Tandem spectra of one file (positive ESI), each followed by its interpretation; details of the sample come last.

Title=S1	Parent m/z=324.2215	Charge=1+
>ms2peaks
x=57.0701 y=92 C4H9+
x=67.0543 y=96 C5H7+
x=69.0699 y=115 C5H9+
x=81.0700 y=167 C6H9+
x=95.0857 y=244 C7H11+
x=109.1013 y=174 C8H13+
x=124.0063 y=692 C2H6NO3S+
x=149.1198 y=85
x=224.2371 y=100 C15H30N+ (loss of H4O4S)
x=289.1797 y=170
x=306.2097 y=999 C15H32NO3S+ (loss of H2O)
x=307.1543 y=100
x=307.1906 y=170
x=324.2205 y=444 precursor
Likely formula C15H33NO4S ([M+H]+, ion C15H34NO4S+). Class: Organic sulfonic acids and derivatives. Estimated probability 0.93. Retention time: 436 s.
Candidates for C15H33NO4S [M+H]+, with the chance of each: 0.13 CCCCCCCCCCCCC(O)C(N)CS(=O)(=O)O (in silico) | 0.03 CC(C)CCCCCCCCCC(O)C(N)CS(=O)(=O)O (in silico) | 0.84 something else

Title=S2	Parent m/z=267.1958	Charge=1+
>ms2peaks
x=81.0700 y=210 C6H9+
x=95.0857 y=256 C7H11+
x=107.0858 y=180 C8H11+
x=109.0650 y=202 C7H9O+
x=109.1014 y=179 C8H13+
x=119.0857 y=135 C9H11+
x=121.1013 y=227
x=123.0805 y=275
x=147.1167 y=139 C11H15+
x=169.0859 y=205 C9H13O3+ (loss of C7H14)
x=239.2010 y=132 C15H27O2+ (loss of CO)
x=249.1485 y=227
x=249.1851 y=217 C16H25O2+ (loss of H2O)
x=267.1955 y=999 precursor
Ion formula C16H27O3+; adduct and structure open. Estimated probability 0.97. Retention time: 437 s.

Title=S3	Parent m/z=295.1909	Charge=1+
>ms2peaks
x=69.0699 y=373 C5H9+
x=81.0700 y=451 C6H9+
x=95.0857 y=651 C7H11+
x=107.0858 y=487 C8H11+
x=109.0650 y=404 C7H9O+
x=109.1014 y=536 C8H13+
x=121.1013 y=702
x=123.0805 y=633
x=135.1167 y=465 C10H15+
x=137.0596 y=758 C8H9O2+
x=172.1411 y=641
x=177.1636 y=601 C13H21+
x=277.1801 y=999 C17H25O3+ (loss of H2O)
x=295.1910 y=368 precursor
Ion formula C17H27O4+; adduct and structure open. Estimated probability 0.99. Retention time: 438 s.

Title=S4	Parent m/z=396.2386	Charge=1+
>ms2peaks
x=83.0492 y=999 C5H7O+
x=95.0493 y=289 C6H7O+
x=95.0857 y=375 C7H11+
x=97.0652 y=192 C6H9O+
x=107.0858 y=227 C8H11+
x=121.1012 y=229
x=123.0805 y=277
x=139.1117 y=252 C9H15O+
x=163.1116 y=196 C11H15O+
x=165.0910 y=606 C10H13O2+
x=179.1430 y=361 C12H19O+
x=361.2028 y=320
x=378.2292 y=242
x=396.2421 y=385 precursor
Ion formula C21H34NO6+; adduct and structure open. Estimated probability 1.00. Retention time: 439 s.

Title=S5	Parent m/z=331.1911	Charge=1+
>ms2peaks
x=69.0699 y=248 C5H9+
x=81.0699 y=185 C6H9+
x=87.0442 y=282 C4H7O2+
x=95.0857 y=227 C7H11+
x=97.0651 y=218 C6H9O+
x=107.0857 y=228 C8H11+
x=109.0651 y=182 C7H9O+
x=109.1015 y=194 C8H13+
x=113.0599 y=224 C6H9O2+
x=123.0804 y=184
x=143.0703 y=238 C7H11O3+
x=285.1852 y=206 C19H25O2+ (loss of CH2O2)
x=313.1800 y=400 C20H25O3+ (loss of H2O)
x=331.1908 y=999 precursor
Ion formula C20H27O4+; adduct and structure open. Estimated probability 0.99. Retention time: 439 s.

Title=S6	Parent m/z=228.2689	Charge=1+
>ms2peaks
x=57.0701 y=79 C4H9+
x=71.0492 y=29
x=71.0855 y=54 C5H11+
x=85.1014 y=35 C6H13+
x=95.0857 y=39
x=99.0443 y=262
x=109.1013 y=27
x=119.9752 y=29
x=130.1589 y=556 C8H20N+ (loss of C7H14)
x=163.9648 y=36
x=228.2686 y=999 precursor
Ion formula C15H34N+; adduct and structure open. Class: Organonitrogen compounds. Estimated probability 1.00. Retention time: 441 s.

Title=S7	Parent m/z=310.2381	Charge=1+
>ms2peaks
x=69.0699 y=52 C5H9+
x=81.0699 y=47 C6H9+
x=93.0699 y=35 C7H9+
x=95.0857 y=69 C7H11+
x=99.0807 y=67 C6H11O+
x=107.0858 y=39 C8H11+
x=123.0805 y=80
x=135.1166 y=35 C10H15+
x=140.1068 y=395 C8H14NO+
x=141.0909 y=43 C8H13O2+
x=158.1174 y=769 C8H16NO2+
x=275.1644 y=32
x=293.1747 y=61
x=310.2377 y=999 precursor
Ion formula C18H32NO3+; adduct and structure open. Estimated probability 0.96. Retention time: 442 s.

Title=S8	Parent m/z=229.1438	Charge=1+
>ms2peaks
x=81.0699 y=177 C6H9+
x=91.0544 y=74 C7H7+
x=97.0650 y=55 C6H9O+
x=105.0701 y=108 C8H9+
x=107.0857 y=56 C8H11+
x=119.0856 y=102 C9H11+
x=121.1012 y=92
x=123.1168 y=176 C9H15+
x=147.1168 y=720 C11H15+ (loss of CH6O4)
x=157.1011 y=126 C12H13+ (loss of H8O4)
x=165.1273 y=394 C11H17O+ (loss of CH2O2 + H2O)
x=175.1115 y=184 C12H15O+ (loss of 3 H2O)
x=193.1221 y=96 C12H17O2+ (loss of 2 H2O)
x=229.1433 y=999 precursor
FA 12:2;O2, C12H20O4, [M+H]+ (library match). Belongs to fatty acid. Retention time: 442 s.

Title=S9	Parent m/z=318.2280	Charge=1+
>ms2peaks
x=67.0542 y=160 C5H7+
x=81.0699 y=270 C6H9+
x=95.0857 y=364 C7H11+
x=97.0650 y=241 C6H9O+
x=99.0443 y=195 C5H7O2+
x=109.1014 y=254 C8H13+
x=113.0599 y=194 C6H9O2+
x=121.1013 y=268
x=187.1479 y=796 C14H19+
x=205.1586 y=744 C14H21O+
x=223.1694 y=347 C14H23O2+ (loss of C2H9NO3)
x=237.1850 y=999 C15H25O2+ (loss of CH7NO3)
x=251.1643 y=177 C15H23O3+ (loss of CH9NO2)
x=283.1910 y=230 C16H27O4+ (loss of H2O + NH3)
Ion formula C16H32NO5+; adduct and structure open. Estimated probability 1.00. Retention time: 443 s.

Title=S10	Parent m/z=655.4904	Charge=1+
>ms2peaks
x=95.0858 y=42 C7H11+
x=140.1068 y=162 C8H14NO+
x=158.1176 y=765 C8H16NO2+
x=176.1280 y=352 C8H18NO3+
x=310.2381 y=129 C18H32NO3+
x=328.2485 y=999 C18H34NO4+
Ion formula C36H67N2O8+; adduct and structure open. Estimated probability 0.99. Retention time: 443 s.

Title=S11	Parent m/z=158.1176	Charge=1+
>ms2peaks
x=55.0545 y=24 C4H7+
x=57.0701 y=25 C4H9+
x=81.0700 y=90 C6H9+ (loss of C2H7NO2)
x=84.0444 y=13 C4H6NO+ (loss of C4H10O)
x=95.0858 y=100 C7H11+ (loss of CH5NO2)
x=97.1013 y=20 C7H13+ (loss of CH3NO2)
x=98.0605 y=23 C5H8NO+ (loss of C3H8O)
x=98.0967 y=48 C6H12N+ (loss of C2H4O2)
x=99.0808 y=25 C6H11O+ (loss of C2H5NO)
x=102.0917 y=114 C5H12NO+ (loss of C3H4O)
x=123.0806 y=26
x=140.1068 y=113 C8H14NO+ (loss of H2O)
x=141.0909 y=20 C8H13O2+ (loss of NH3)
x=158.1175 y=999 precursor
Ion formula C8H16NO2+; adduct and structure open. Estimated probability 1.00. Retention time: 443 s.

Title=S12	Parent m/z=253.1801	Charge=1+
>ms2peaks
x=83.0856 y=222 C6H11+
x=107.0858 y=288 C8H11+
x=109.1014 y=265 C8H13+
x=121.1012 y=196
x=125.0961 y=313 C8H13O+
x=135.0803 y=244 C9H11O+
x=137.0959 y=240 C9H13O+
x=159.1167 y=214 C12H15+ (loss of C3H10O3)
x=175.1479 y=279 C13H19+ (loss of C2H6O3)
x=177.1272 y=268 C12H17O+ (loss of C3H8O2)
x=193.1584 y=304 C13H21O+ (loss of C2H4O2)
x=217.1588 y=643 C15H21O+ (loss of 2 H2O)
x=235.1693 y=999 C15H23O2+ (loss of H2O)
x=253.1798 y=529 precursor
Ion formula C15H25O3+; adduct and structure open. Estimated probability 1.00. Retention time: 444 s.

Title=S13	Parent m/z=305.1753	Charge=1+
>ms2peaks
x=95.0858 y=110 C7H11+
x=107.0858 y=154 C8H11+
x=109.0650 y=109 C7H9O+
x=109.1013 y=102 C8H13+
x=121.1013 y=121
x=123.0804 y=114
x=133.1011 y=94 C10H13+
x=151.0754 y=95 C9H11O2+
x=159.1167 y=99 C12H15+
x=245.1535 y=118 C16H21O2+ (loss of C2H4O2)
x=259.1694 y=148 C17H23O2+ (loss of CH2O2)
x=287.1643 y=307 C18H23O3+ (loss of H2O)
x=287.2005 y=203
x=305.1748 y=999 precursor
Ion formula C18H25O4+; adduct and structure open. Estimated probability 1.00. Retention time: 446 s.

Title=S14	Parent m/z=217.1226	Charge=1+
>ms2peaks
x=83.0492 y=71 C5H7O+
x=111.0443 y=692 C6H7O2+
x=131.0854 y=67 C10H11+ (loss of C4H6O2)
x=133.1013 y=73 C10H13+ (loss of C4H4O2)
x=156.0933 y=71 C12H12+•
x=157.1012 y=380 C12H13+ (loss of C2H4O2)
x=159.0802 y=57 C11H11O+ (loss of C3H6O)
x=159.1168 y=55 C12H15+ (loss of C2H2O2)
x=171.1167 y=407 C13H15+ (loss of CH2O2)
x=173.1325 y=68 C13H17+ (loss of CO2)
x=175.1116 y=350 C12H15O+ (loss of C2H2O)
x=189.1272 y=301 C13H17O+ (loss of CO)
x=199.1115 y=254 C14H15O+ (loss of H2O)
x=217.1226 y=999 precursor
Ion formula C14H17O2+; adduct and structure open. Estimated probability 1.00. Retention time: 448 s.

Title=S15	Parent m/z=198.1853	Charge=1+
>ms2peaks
x=55.0545 y=103 C4H7+
x=69.0699 y=129 C5H9+
x=81.0700 y=124 C6H9+
x=83.0856 y=362 C6H11+
x=95.0858 y=98 C7H11+
x=97.1015 y=231 C7H13+
x=100.0760 y=115 C5H10NO+ (loss of C7H14)
x=107.0858 y=106 C8H11+ (loss of C4H13NO)
x=111.0806 y=103 C7H11O+ (loss of C5H13N)
x=114.0916 y=126 C6H12NO+ (loss of C6H12)
x=116.1071 y=319 C6H14NO+ (loss of C6H10)
x=163.1481 y=391 C12H19+ (loss of H2O + NH3)
x=181.1586 y=242 C12H21O+ (loss of NH3)
x=198.1850 y=999 precursor
Ion formula C12H24NO+; adduct and structure open. Estimated probability 1.00. Retention time: 449 s.

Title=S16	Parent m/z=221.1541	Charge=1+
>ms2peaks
x=85.0285 y=59 C4H5O2+
x=94.0653 y=60
x=119.0855 y=67 C9H11+
x=121.1013 y=401
x=123.0805 y=260
x=145.1012 y=57 C11H13+ (loss of C3H8O2)
x=147.1168 y=703 C11H15+ (loss of C3H6O2)
x=161.0961 y=49 C11H13O+ (loss of C3H8O)
x=161.1325 y=71 C12H17+ (loss of C2H4O2)
x=163.1117 y=560 C11H15O+ (loss of C3H6O)
x=165.0910 y=383 C10H13O2+ (loss of C4H8)
x=189.1272 y=617 C13H17O+ (loss of CH4O)
x=203.1432 y=56 C14H19O+ (loss of H2O)
x=221.1532 y=999 precursor
Ion formula C14H21O2+; adduct and structure open. Estimated probability 1.00. Retention time: 450 s.

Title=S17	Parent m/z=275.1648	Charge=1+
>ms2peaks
x=95.0857 y=158 C7H11+
x=107.0858 y=146 C8H11+
x=119.0856 y=170 C9H11+
x=121.1013 y=143
x=123.0806 y=192
x=133.1010 y=144 C10H13+
x=137.0960 y=161 C9H13O+
x=149.0962 y=164 C10H13O+
x=175.1120 y=146 C12H15O+
x=215.1434 y=190 C15H19O+ (loss of C2H4O2)
x=217.1226 y=658 C14H17O2+ (loss of C3H6O)
x=229.1591 y=248 C16H21O+ (loss of CH2O2)
x=257.1538 y=348 C17H21O2+ (loss of H2O)
x=275.1645 y=999 precursor
Ion formula C17H23O3+; adduct and structure open. Estimated probability 1.00. Retention time: 451 s.

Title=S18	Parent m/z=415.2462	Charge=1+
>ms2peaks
x=55.0545 y=816 C4H7+
x=57.0701 y=819 C4H9+
x=71.0491 y=241 C4H7O+
x=83.0856 y=451 C6H11+
x=97.0653 y=237
x=98.9843 y=470 H4O4P+
x=101.0964 y=710 C6H13O+
x=124.9998 y=236 C2H6O4P+
x=143.0103 y=788 C2H8O5P+
x=199.0727 y=999 C6H16O5P+
x=243.0995 y=959 C8H20O6P+
x=297.1463 y=582 C12H26O6P+
x=299.1621 y=380 C12H28O6P+
x=397.2407 y=306
Level 3: C18H39O8P | [M+H]+ | CCCCOCCOP(=O)(OCCOCCCC)OCCOCCC(C)O or isomer. Retention time: 452 s.

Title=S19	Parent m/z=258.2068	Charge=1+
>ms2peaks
x=81.0699 y=85 C6H9+
x=83.0856 y=76 C6H11+
x=95.0857 y=74 C7H11+
x=97.1014 y=56 C7H13+
x=107.0857 y=62 C8H11+
x=121.1012 y=52
x=163.1479 y=199 C12H19+ (loss of C2H9NO3)
x=173.1323 y=68 C13H17+ (loss of CH11NO3)
x=180.1744 y=168 C12H22N+ (loss of C2H6O3)
x=181.1584 y=102 C12H21O+ (loss of C2H7NO2)
x=198.1848 y=49 C12H24NO+ (loss of C2H4O2)
x=226.1801 y=999 C13H24NO2+ (loss of CH4O)
x=258.2061 y=42 precursor
Ion formula C14H28NO3+; adduct and structure open. Class: Fatty Acyls. Estimated probability 1.00. Retention time: 454 s.

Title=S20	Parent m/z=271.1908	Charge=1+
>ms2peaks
x=81.0700 y=98 C6H9+
x=95.0857 y=144 C7H11+
x=109.1014 y=117 C8H13+
x=119.0856 y=146 C9H11+
x=121.1012 y=89
x=133.1010 y=181 C10H13+
x=137.0959 y=158 C9H13O+
x=189.1635 y=300 C14H21+ (loss of CH6O4)
x=207.1743 y=218 C14H23O+ (loss of CH2O2 + H2O)
x=217.1589 y=100 C15H21O+ (loss of 3 H2O)
x=235.1693 y=999 C15H23O2+ (loss of 2 H2O)
x=239.1642 y=196 C14H23O3+ (loss of CH4O)
x=253.1799 y=403 C15H25O3+ (loss of H2O)
x=271.1909 y=179 precursor
Ion formula C15H27O4+; adduct and structure open. Estimated probability 1.00. Retention time: 454 s.

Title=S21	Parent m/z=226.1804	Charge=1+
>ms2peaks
x=69.0698 y=84 C5H9+
x=81.0700 y=169 C6H9+
x=83.0856 y=202 C6H11+
x=95.0857 y=159 C7H11+
x=97.1014 y=133 C7H13+
x=107.0857 y=135 C8H11+
x=117.9798 y=98
x=121.1012 y=112
x=161.9694 y=143
x=163.1480 y=245 C12H19+ (loss of CH5NO2)
x=180.1744 y=492 C12H22N+ (loss of CH2O2)
x=181.1584 y=95 C12H21O+ (loss of CH3NO)
x=198.1850 y=116
x=226.1799 y=999 precursor
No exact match. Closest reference: FA 13:1;O2 ([M+H-H2O]+ 227.1642), shifted by -0.9840 (+HN -O). Ion formula C13H24NO2+. The link is tentative. May be an in-source fragment of S19. Retention time: 456 s.

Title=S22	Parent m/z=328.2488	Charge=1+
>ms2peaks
x=88.0395 y=53
x=95.0858 y=74
x=99.0806 y=52
x=107.0859 y=53 C8H11+
x=123.0805 y=79
x=140.1068 y=279 C8H14NO+
x=141.0908 y=55
x=158.1175 y=999 C8H16NO2+
x=176.1279 y=464 C8H18NO3+
x=275.1640 y=87
x=293.1746 y=79
x=310.2381 y=113 C18H32NO3+ (loss of H2O)
x=311.1852 y=66
x=328.2483 y=441 precursor
C18H33NO4, [M+H]+: CC(C)CC1NC(=O)CCCCCCCC(C)OC(=O)CC1O or an isomer (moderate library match). Retention time: 458 s.

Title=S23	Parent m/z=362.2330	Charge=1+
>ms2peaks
x=91.0543 y=126 C7H7+
x=97.0650 y=191 C6H9O+
x=99.0442 y=241 C5H7O2+
x=101.0600 y=80 C5H9O2+
x=113.0598 y=78 C6H9O2+
x=115.0754 y=85 C6H11O2+
x=123.0804 y=74
x=129.0698 y=77 C10H9+
x=155.1065 y=130 C9H15O2+
x=174.0911 y=405 C11H12NO+
x=192.1015 y=999 C11H14NO2+
x=210.1123 y=680 C11H16NO3+
x=344.2226 y=120 C21H30NO3+ (loss of H2O)
x=362.2339 y=434 precursor
Ion formula C21H32NO4+; adduct and structure open. Estimated probability 0.99. Retention time: 459 s.

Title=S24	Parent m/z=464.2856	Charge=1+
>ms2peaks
x=83.0856 y=120 C6H11+
x=97.0649 y=246 C6H9O+
x=97.1014 y=318 C7H13+
x=99.0443 y=212 C5H7O2+
x=107.0858 y=171 C8H11+
x=112.1122 y=348
x=113.0598 y=129 C6H9O2+
x=125.0961 y=597 C8H13O+
x=189.1118 y=400 C9H17O4+
x=203.1272 y=226 C10H19O4+
x=227.1277 y=999 C12H19O4+
x=245.1382 y=471 C12H21O5+
x=259.1539 y=322 C13H23O5+
x=429.2479 y=725 C22H37O8+ (loss of H2O + NH3)
Ion formula C22H42NO9+; adduct and structure open. Estimated probability 1.00. Retention time: 459 s.

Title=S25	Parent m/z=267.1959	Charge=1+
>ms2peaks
x=57.0337 y=160 C3H5O+
x=81.0700 y=240 C6H9+
x=85.0649 y=162 C5H9O+
x=95.0857 y=311 C7H11+
x=107.0858 y=168 C8H11+
x=109.1014 y=237 C8H13+
x=121.1013 y=189
x=123.0805 y=196
x=137.0596 y=155 C8H9O2+
x=137.0959 y=128 C9H13O+
x=203.1793 y=125 C15H23+ (loss of CH2O2 + H2O)
x=239.2006 y=402 C15H27O2+ (loss of CO)
x=249.1848 y=384 C16H25O2+ (loss of H2O)
x=267.1955 y=999 precursor
Ion formula C16H27O3+; adduct and structure open. Estimated probability 0.99. Retention time: 460 s.

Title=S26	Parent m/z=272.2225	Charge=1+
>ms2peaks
x=57.0701 y=143 C4H9+
x=62.0601 y=189
x=71.0855 y=104 C5H11+
x=95.0857 y=108 C7H11+
x=107.0857 y=149 C8H11+
x=109.1013 y=263 C8H13+
x=113.0599 y=126 C6H9O2+
x=121.1012 y=115
x=177.1635 y=127 C13H21+ (loss of C2H9NO3)
x=179.1428 y=106 C12H19O+ (loss of C3H11NO2)
x=191.1791 y=424 C14H23+ (loss of CH7NO3)
x=219.1744 y=272 C15H23O+ (loss of 2 H2O + NH3)
x=237.1849 y=999 C15H25O2+ (loss of H2O + NH3)
x=255.1954 y=389 C15H27O3+ (loss of NH3)
Ion formula C15H30NO3+; adduct and structure open. Estimated probability 1.00. Retention time: 462 s.

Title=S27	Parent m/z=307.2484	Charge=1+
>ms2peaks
x=57.0701 y=124 C4H9+
x=59.0493 y=999 C3H7O+
x=115.1119 y=137 C7H15O+
x=117.0911 y=66 C6H13O2+
x=173.1534 y=89 C10H21O2+
Likely formula C16H34O5 ([M+H]+, ion C16H35O5+). Class: Organooxygen compounds. Estimated probability 0.99. Retention time: 463 s.
Candidates for C16H34O5 [M+H]+, with the chance of each: 0.30 CCCCOCC(C)OCC(C)OCC(C)OCC(C)O | 0.24 3-[3-[3-(3-butoxypropoxy)propoxy]propoxy]propan-1-ol, CCCCOCCCOCCCOCCCOCCCO | 0.05 2-[2-[2-(2-butoxypropoxy)propoxy]propoxy]propan-1-ol, CCCCOC(C)COC(C)COC(C)COC(C)CO | 0.41 something else

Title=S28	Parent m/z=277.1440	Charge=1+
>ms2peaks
x=55.0545 y=127 C4H7+
x=57.0701 y=201 C4H9+
x=95.0857 y=49 C7H11+
x=107.0857 y=42 C8H11+
x=121.1012 y=46
x=123.0806 y=50
x=149.0233 y=999 C8H5O3+
x=175.0752 y=106 C11H11O2+
x=203.0699 y=125 C12H11O3+ (loss of C4H10O)
x=259.1693 y=62
x=277.1442 y=129 precursor
Ion formula C16H21O4+; adduct and structure open. Class: Benzene and substituted derivatives. Estimated probability 1.00. Retention time: 464 s.

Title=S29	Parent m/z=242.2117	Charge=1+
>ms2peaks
x=55.0545 y=49 C4H7+
x=67.0542 y=73 C5H7+
x=69.0699 y=64 C5H9+
x=71.0491 y=146 C4H7O+
x=81.0700 y=135 C6H9+
x=83.0856 y=101 C6H11+
x=93.0701 y=62 C7H9+
x=95.0857 y=203 C7H11+
x=109.1014 y=127 C8H13+
x=133.1010 y=60 C10H13+
x=175.1480 y=92 C13H19+ (loss of CH9NO2)
x=210.1851 y=190 C13H24NO+ (loss of CH4O)
x=225.1850 y=80 C14H25O2+ (loss of NH3)
x=242.2114 y=999 precursor
Ion formula C14H28NO2+; adduct and structure open. Estimated probability 1.00. Retention time: 466 s.

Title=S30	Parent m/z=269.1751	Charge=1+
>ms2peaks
x=57.0701 y=422 C4H9+
x=71.0855 y=507 C5H11+
x=95.0858 y=846 C7H11+
x=107.0858 y=413 C8H11+
x=109.1014 y=845 C8H13+
x=121.1012 y=389
x=123.1168 y=521 C9H15+
x=139.0751 y=310 C8H11O2+
x=153.0909 y=322 C9H13O2+
x=163.1480 y=481 C12H19+
x=165.1637 y=497 C12H21+
x=209.1533 y=470 C13H21O2+ (loss of C2H4O2)
x=251.1643 y=486 C15H23O3+ (loss of H2O)
x=269.1750 y=999 precursor
Ion formula C15H25O4+; adduct and structure open. Estimated probability 1.00. Retention time: 467 s.

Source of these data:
Source given for the study: environmental samples
MS platform: Q Exactive
Preparation in this study: Seawater (200 L) filtered, acidified, solid phase extracted (PPL), eluted; analysed by LC-MS/MS in positive mode, data-dependent acquisition, Q Exactive.
Setting: pier surface seawater
Method: positive mode, MS2 DDA, Q Exactive
Extract: solid phase extraction (PPL)
Material: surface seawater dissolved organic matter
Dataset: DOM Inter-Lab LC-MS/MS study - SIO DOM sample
